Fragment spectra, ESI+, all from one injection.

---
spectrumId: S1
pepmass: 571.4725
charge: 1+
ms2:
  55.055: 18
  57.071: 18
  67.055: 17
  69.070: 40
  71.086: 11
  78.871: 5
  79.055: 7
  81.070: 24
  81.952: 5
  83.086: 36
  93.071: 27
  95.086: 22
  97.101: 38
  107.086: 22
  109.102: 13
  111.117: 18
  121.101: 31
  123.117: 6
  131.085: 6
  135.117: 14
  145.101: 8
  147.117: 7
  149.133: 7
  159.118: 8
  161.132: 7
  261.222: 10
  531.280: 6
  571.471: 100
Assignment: Ion formula C37H63O4+; adduct and structure open. Likely class: Glycerolipids. Elutes at 6.2 min.

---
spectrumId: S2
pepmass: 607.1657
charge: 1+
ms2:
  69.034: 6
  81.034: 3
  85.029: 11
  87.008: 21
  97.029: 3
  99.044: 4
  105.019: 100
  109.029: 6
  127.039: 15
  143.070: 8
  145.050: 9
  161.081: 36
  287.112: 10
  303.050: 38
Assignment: Ion formula C28H31O15+; adduct and structure open. Likely class: Flavonoids. Elutes at 6.2 min.

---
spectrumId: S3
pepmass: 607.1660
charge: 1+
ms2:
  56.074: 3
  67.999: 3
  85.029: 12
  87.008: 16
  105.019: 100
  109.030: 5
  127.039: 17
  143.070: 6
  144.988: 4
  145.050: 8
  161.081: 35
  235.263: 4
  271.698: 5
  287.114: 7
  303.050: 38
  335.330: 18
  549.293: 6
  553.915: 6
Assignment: C28H31O15+; most likely C28H30O15 as [M+H]+. No structure assigned. Likely class: Flavonoids. Elutes at 6.2 min.
Candidates for C28H30O15 [M+H]+, with the chance of each: CCCCOC(=O)CC(=O)OCC1OC(Oc2c(-c3ccc(O)c(O)c3)oc3cc(O)cc(O)c3c2=O)C(O)C(O)C1O (in silico), p=0.12; not listed, p=0.88

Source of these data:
Source: Rumex scutatus
MS platform: Orbitrap Fusion
Study design: Survey of n-butanol extracts of many plant species and tissues (leaf, stem, flower) collected from a botanical garden, analysed by LC-MS/MS for plant peptides and metabolites. Each species and tissue is mostly a single extract, so the design does not support matched comparisons.
Run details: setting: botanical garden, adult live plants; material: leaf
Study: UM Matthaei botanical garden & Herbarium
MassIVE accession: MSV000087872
